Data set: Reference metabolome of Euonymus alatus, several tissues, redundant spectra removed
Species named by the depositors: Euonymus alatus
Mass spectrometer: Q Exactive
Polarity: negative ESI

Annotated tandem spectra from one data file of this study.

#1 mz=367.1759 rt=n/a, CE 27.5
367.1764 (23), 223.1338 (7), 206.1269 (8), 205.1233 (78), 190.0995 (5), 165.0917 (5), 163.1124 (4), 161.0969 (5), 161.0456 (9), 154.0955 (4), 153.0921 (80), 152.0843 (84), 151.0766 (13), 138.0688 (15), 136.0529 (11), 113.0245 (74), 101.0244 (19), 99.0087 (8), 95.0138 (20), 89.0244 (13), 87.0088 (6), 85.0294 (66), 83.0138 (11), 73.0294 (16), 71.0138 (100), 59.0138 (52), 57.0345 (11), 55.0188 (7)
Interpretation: Ion C19H27O7-, likely [M-H]- of C19H28O7; structure open.

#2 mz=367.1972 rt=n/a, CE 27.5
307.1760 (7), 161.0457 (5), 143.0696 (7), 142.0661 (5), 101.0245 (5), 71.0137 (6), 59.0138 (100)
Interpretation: Fragments: 307.1760 C14H27O7-, 59.0138 C2H3O2-. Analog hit: 2-(hydroxymethyl)-6-(3-hydroxy-6-methylheptoxy)oxane-3,4,5-triol | CC(C)CCC(O)CCOC1OC(CO)C(O)C(O)C1O | [M+HCOO]- | delta +14.0157 | +CH2. Formula C15H30O7, [M+HCOO]-. Reads as one more CH2 (methylated form or homolog). The formula is firmer than the structure.

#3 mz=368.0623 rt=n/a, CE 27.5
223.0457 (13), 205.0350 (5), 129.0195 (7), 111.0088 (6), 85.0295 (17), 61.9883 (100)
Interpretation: Fragments: 205.0350 C7H9O7-, 129.0195 C5H5O4-, 111.0088 C5H3O3-, 85.0295 C4H5O2-. Level 4: C15H14NO10-.

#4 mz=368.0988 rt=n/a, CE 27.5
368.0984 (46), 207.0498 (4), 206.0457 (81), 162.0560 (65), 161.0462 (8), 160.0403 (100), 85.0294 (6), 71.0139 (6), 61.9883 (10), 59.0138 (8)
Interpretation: The ion is C16H18NO9-.

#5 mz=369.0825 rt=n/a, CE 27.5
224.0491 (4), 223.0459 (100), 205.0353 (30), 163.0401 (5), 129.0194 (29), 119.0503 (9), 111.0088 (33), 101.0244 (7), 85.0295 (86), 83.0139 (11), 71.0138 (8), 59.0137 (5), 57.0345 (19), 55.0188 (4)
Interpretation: Main product ions: 223.0459 C7H11O8-, 205.0353 C7H9O7-, 111.0088 C5H3O3-, 85.0295 C4H5O2-. Ion C16H17O10-, likely [M-H]- of C16H18O10; structure open.
Ranked candidates for C16H18O10 [M-H]-: COC(C(O)C(=O)O)C(O)C(OC(=O)C=Cc1ccc(O)cc1)C(=O)O (in silico): 0.09 | COC(C(OC(=O)C=Cc1ccc(O)cc1)C(=O)O)C(O)C(O)C(=O)O (in silico): 0.04 | none of these: 0.87

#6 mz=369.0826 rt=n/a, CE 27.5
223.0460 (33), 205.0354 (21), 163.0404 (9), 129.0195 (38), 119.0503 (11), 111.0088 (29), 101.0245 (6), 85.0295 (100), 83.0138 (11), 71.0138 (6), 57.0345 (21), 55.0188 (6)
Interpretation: Ion C16H17O10-, likely [M-H]- of C16H18O10; structure open.
Ranked candidates for C16H18O10 [M-H]-: COC(C(O)C(=O)O)C(O)C(OC(=O)C=Cc1ccc(O)cc1)C(=O)O (in silico): 0.09 | COC(C(OC(=O)C=Cc1ccc(O)cc1)C(=O)O)C(O)C(O)C(=O)O (in silico): 0.04 | none of these: 0.87

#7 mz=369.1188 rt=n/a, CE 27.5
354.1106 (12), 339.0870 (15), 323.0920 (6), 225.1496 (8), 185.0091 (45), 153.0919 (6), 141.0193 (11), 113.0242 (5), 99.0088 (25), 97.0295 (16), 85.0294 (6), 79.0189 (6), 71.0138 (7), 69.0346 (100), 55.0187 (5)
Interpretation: Ion C17H21O9-, likely [M-H]- of C17H22O9; structure open.

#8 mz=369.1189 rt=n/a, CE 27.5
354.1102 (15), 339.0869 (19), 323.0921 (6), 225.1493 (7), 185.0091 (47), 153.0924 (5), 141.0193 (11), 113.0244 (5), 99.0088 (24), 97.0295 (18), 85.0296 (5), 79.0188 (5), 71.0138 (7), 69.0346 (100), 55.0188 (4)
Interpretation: Ion C17H21O9-, likely [M-H]- of C17H22O9; structure open.

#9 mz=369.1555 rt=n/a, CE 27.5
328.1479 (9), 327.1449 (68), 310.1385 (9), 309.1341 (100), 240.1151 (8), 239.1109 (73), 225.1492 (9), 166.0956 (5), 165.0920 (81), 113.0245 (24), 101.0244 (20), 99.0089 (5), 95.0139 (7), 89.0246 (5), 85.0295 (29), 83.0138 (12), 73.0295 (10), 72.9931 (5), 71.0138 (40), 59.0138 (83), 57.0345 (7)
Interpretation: The ion is C18H25O8-.

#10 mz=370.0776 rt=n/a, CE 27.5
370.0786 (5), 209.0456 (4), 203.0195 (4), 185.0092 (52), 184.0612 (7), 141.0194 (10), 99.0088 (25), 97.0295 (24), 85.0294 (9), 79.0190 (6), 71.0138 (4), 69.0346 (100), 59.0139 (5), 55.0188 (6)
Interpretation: Assigned ions: 185.0092 C7H5O6-, 69.0346 C4H5O-. Ion formula probably C15H16NO10-.

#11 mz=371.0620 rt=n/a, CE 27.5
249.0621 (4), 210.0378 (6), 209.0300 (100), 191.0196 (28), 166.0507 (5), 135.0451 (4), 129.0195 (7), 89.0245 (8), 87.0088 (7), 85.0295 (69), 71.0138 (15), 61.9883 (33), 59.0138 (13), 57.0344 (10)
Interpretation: Fragment formulas: 209.0300 C6H9O8-, 85.0295 C4H5O2-. The ion is C15H15O11-.

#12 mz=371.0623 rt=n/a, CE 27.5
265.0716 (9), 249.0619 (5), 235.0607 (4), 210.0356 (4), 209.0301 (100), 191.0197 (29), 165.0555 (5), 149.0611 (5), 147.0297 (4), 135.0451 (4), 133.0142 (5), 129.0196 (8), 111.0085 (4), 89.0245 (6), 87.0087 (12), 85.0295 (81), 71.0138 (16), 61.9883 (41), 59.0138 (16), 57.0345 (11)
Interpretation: Peaks explained: 209.0301 C6H9O8-, 191.0197 C6H7O7-, 85.0295 C4H5O2-, 71.0138 C3H3O2-. The ion is C15H15O11-. Class: Organooxygen compounds.

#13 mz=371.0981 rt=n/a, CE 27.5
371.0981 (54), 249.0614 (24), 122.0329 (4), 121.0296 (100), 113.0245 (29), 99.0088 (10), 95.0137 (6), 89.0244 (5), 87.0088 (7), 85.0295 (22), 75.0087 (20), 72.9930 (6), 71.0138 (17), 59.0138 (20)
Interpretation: Assigned ions: 249.0614 C9H13O8-, 121.0296 C7H5O2-, 113.0245 C5H5O3-. [M-H]- of 6-(3-benzoyloxy-2-hydroxypropoxy)-3,4,5-trihydroxyoxane-2-carboxylic acid (C16H20O10); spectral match. O=C(OCC(O)COC1OC(C(=O)O)C(O)C(O)C1O)c1ccccc1 A positional isomer or stereoisomer could give the same spectrum. Class: Organooxygen compounds.

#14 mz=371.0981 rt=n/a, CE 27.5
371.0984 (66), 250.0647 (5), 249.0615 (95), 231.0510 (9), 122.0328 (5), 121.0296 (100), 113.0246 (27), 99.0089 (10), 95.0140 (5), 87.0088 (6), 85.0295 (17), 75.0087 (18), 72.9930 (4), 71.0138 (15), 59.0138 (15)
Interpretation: The precursor loses C7H6O2 (benzoic acid) to 249.0615. Diagnostic: 113.0246 hexuronic-acid or hexose ring fragment. [M-H]-, C16H20O10, O=C(OCC(O)COC1OC(C(=O)O)C(O)C(O)C1O)c1ccccc1, 6-(3-benzoyloxy-2-hydroxypropoxy)-3,4,5-trihydroxyoxane-2-carboxylic acid [level 2] Isomers are not excluded.

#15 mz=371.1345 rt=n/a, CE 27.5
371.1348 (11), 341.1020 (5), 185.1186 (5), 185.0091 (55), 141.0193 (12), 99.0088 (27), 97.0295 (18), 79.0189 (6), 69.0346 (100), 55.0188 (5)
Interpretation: Ion C17H23O9-, likely [M-H]- of C17H24O9; structure open.

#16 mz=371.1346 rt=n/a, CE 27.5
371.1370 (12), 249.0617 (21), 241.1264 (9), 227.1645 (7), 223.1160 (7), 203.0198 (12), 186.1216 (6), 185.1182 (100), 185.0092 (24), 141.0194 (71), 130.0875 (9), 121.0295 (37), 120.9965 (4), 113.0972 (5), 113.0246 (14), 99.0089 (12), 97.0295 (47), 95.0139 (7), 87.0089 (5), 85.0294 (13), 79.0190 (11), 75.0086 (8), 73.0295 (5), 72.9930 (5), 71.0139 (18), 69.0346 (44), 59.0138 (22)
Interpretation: The ion is C17H23O9-.

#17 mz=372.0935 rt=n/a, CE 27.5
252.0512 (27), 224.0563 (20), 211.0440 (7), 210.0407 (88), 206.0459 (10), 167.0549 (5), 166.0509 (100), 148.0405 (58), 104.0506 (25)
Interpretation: Fragments: 210.0407 C9H8NO5-, 166.0509 C8H8NO3-, 148.0405 C8H6NO2-. Ion C15H18NO10-, likely [M-H]- of C15H19NO10; structure open.

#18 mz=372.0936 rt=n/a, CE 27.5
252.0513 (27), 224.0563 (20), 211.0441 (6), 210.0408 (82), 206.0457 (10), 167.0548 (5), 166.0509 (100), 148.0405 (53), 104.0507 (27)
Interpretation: Ion C15H18NO10-, likely [M-H]- of C15H19NO10; structure open.

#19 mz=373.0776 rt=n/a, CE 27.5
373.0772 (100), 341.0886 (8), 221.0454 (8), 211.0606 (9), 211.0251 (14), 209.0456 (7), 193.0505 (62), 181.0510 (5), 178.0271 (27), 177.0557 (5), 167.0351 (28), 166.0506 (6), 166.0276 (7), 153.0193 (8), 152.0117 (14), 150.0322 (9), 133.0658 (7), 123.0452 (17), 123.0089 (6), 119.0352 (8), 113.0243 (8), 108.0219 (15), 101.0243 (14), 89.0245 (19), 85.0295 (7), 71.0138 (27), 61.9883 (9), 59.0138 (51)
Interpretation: The ion is C15H17O11-.

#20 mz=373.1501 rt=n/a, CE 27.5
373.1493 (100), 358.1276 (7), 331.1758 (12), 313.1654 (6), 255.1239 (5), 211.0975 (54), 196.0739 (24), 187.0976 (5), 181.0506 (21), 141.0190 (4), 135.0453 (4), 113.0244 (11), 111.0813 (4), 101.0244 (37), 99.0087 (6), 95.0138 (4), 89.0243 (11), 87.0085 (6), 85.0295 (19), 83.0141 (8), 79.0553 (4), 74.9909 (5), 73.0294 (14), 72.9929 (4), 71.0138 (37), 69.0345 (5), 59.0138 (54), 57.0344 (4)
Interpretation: Assigned ions: 211.0975 C11H15O4-, 101.0244 C4H5O3-, 85.0295 C4H5O2-, 73.0294 C3H5O2-, 71.0138 C3H3O2-, 59.0138 C2H3O2-. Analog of 2-[4-(3-hydroxybutyl)phenoxy]-6-(hydroxymethyl)oxane-3,4,5-triol (CC(O)CCc1ccc(OC2OC(CO)C(O)C(O)C2O)cc1); mass difference +46.0055, +CH2O2. Likely C17H26O9, observed as [M-H]-. The scaffold is a hypothesis.

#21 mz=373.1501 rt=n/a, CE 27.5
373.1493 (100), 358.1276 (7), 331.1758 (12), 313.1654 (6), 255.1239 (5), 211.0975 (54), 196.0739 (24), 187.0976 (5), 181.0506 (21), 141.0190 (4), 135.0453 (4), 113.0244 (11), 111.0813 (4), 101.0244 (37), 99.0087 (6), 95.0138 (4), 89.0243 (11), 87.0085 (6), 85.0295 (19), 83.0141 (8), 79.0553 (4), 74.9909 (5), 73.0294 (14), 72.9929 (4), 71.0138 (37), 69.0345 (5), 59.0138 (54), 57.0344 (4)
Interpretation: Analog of 2-[4-(3-hydroxybutyl)phenoxy]-6-(hydroxymethyl)oxane-3,4,5-triol (CC(O)CCc1ccc(OC2OC(CO)C(O)C(O)C2O)cc1); mass difference +46.0055, +CH2O2. Formula C17H26O9, [M-H]-. The link is tentative.

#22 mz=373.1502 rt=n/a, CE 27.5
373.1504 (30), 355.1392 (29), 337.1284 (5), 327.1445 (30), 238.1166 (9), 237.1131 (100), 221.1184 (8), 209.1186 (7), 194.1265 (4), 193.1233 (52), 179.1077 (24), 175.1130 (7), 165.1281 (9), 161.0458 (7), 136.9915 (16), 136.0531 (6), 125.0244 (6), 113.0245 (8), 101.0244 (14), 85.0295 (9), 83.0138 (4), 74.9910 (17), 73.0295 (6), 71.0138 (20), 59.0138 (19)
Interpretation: The ion is C17H25O9-.
